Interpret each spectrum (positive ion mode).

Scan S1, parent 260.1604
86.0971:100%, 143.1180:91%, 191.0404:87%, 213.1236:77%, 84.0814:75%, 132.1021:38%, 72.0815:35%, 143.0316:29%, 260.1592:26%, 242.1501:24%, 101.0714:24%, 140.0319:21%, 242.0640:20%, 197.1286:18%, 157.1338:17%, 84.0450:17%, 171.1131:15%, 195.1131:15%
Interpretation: Assigned ions: 213.1236 C10H17N2O3+, 143.1180 C7H15N2O+, 132.1021 C6H14NO2+, 86.0971 C5H12N+, 84.0814 C5H10N+, 72.0815 C4H10N+. Likely formula C11H21N3O4 ([M+H]+, ion C11H22N3O4+). Estimated probability 0.99. RT = 8.2 min

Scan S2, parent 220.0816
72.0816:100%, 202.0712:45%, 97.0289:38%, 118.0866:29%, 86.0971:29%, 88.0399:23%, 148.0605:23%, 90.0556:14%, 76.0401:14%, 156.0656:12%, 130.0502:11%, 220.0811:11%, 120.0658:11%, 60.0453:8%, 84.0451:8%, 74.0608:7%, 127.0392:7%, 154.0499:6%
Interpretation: Fragments: 202.0712 C8H12NO5+, 97.0289 C5H5O2+, 72.0816 C4H10N+. The ion is C8H14NO6+. Estimated probability 1.00. RT = 8.2 min

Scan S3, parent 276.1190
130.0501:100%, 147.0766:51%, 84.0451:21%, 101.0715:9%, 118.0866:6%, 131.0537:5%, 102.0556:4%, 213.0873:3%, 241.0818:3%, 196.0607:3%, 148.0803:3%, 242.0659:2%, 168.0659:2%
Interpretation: Peaks explained: 147.0766 C5H11N2O3+, 130.0501 C5H8NO3+, 84.0451 C4H6NO+. The ion is C10H18N3O6+. Class: Carboxylic acids and derivatives. Estimated probability 1.00. RT = 8.2 min

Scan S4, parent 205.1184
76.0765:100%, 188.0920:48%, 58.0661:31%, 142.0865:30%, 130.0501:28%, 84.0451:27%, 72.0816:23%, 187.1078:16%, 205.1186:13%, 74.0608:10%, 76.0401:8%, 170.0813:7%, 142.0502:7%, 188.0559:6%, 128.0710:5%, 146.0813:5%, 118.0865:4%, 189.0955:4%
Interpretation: Peaks explained: 188.0920 C8H14NO4+, 142.0865 C7H12NO2+, 76.0765 C3H10NO+, 58.0661 C3H8N+. Likely formula C8H16N2O4 ([M+H]+, ion C8H17N2O4+). Class: Carboxylic acids and derivatives. Estimated probability 0.96. RT = 8.2 min

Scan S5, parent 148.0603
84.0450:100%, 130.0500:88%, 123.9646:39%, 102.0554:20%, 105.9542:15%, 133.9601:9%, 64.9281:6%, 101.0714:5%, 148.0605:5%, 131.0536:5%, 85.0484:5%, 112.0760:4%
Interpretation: Main product ions: 130.0500 C5H8NO3+, 102.0554 C4H8NO2+, 84.0450 C4H6NO+. [M+H]+ of C5H9NO4: glutamic acid, NC(CCC(=O)O)C(=O)O. Class: Carboxylic acids and derivatives. Estimated probability 0.93. RT = 8.3 min.
Chance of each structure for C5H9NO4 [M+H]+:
  glutamic acid, NC(CCC(=O)O)C(=O)O: 0.93
  not listed: 0.07

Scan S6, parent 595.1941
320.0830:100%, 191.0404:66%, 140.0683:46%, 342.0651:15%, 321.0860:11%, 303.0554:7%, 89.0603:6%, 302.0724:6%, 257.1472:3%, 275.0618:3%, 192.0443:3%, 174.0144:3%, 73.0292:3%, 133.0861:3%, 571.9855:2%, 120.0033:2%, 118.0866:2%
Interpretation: Unassigned. RT = 8.3 min

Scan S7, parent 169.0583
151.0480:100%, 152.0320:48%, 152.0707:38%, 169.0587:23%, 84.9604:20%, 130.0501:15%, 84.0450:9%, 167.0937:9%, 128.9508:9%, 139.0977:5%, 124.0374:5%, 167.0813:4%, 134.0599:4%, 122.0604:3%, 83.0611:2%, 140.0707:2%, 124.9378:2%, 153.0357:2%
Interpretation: Main product ions: 152.0320 C5H7NNaO3+, 151.0480 C5H8N2NaO2+. Likely formula C5H10N2O3 ([M+Na]+, ion C5H10N2NaO3+). Estimated probability 0.95. RT = 8.4 min.
Chance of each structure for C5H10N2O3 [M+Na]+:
  Glutamine, NC(=O)CCC(N)C(=O)O: 0.35
  not listed: 0.65

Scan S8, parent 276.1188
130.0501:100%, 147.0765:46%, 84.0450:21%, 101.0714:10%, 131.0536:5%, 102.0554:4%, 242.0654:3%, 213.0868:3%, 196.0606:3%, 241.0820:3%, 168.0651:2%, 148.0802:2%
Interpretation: Assigned ions: 147.0765 C5H11N2O3+, 130.0501 C5H8NO3+, 101.0714 C4H9N2O+, 84.0450 C4H6NO+. The ion is C10H18N3O6+. Class: Carboxylic acids and derivatives. Estimated probability 1.00. RT = 8.4 min

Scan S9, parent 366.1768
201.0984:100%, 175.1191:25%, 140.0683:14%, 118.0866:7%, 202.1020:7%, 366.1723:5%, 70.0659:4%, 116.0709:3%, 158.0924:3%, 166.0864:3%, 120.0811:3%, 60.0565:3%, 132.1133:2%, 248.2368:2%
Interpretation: Main product ions: 201.0984 C7H13N4O3+, 175.1191 C6H15N4O2+, 118.0866 C5H12NO2+. Likely formula C16H23N5O5 ([M+H]+, ion C16H24N5O5+). Class: Carboxylic acids and derivatives. Estimated probability 0.98. RT = 8.4 min

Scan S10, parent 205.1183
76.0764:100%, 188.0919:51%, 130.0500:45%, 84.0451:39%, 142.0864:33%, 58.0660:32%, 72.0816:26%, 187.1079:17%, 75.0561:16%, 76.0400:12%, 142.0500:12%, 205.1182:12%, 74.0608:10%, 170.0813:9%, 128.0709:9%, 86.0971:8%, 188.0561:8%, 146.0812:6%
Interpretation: Fragments: 188.0919 C8H14NO4+, 76.0764 C3H10NO+. Likely formula C8H16N2O4 ([M+H]+, ion C8H17N2O4+). Class: Carboxylic acids and derivatives. Estimated probability 0.98. RT = 8.4 min.
Chance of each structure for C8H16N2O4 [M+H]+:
  CC(CO)NC(CCC(N)=O)C(=O)O: 0.13
  gamma-glutamyl-alaninol, CC(CO)NC(=O)CCC(N)C(=O)O: 0.12
  not listed: 0.75

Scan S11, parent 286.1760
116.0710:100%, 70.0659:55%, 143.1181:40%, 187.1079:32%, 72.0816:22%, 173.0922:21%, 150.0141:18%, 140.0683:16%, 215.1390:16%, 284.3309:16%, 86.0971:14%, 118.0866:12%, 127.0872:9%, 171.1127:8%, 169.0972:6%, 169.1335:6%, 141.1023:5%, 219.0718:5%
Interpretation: Assigned ions: 116.0710 C5H10NO2+, 70.0659 C4H8N+. Likely formula C13H23N3O4 ([M+H]+, ion C13H24N3O4+). Estimated probability 1.00. RT = 8.4 min

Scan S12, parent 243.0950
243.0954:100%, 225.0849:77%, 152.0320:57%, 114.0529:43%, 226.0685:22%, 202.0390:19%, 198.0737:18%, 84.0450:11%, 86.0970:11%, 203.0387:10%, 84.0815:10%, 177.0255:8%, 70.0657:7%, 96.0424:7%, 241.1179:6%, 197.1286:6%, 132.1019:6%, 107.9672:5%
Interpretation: Assigned ions: 225.0849 C8H14N2NaO4+, 152.0320 C5H7NNaO3+, 114.0529 C3H9NNaO2+. Likely formula C8H16N2O5 ([M+Na]+, ion C8H16N2NaO5+). Class: Carboxylic acids and derivatives. Estimated probability 0.94. RT = 8.4 min

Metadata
Organism: Streptomyces nojiriensis
Acquired on: Q Exactive HF
This injection: genotype: wild type; strain: JCM 3382; genome: CP071139; material: culture extract
Title: LC-MS/MS analaysis of Streptomyces nojiriensis JCM 3382 for secondary metabolite screening
MassIVE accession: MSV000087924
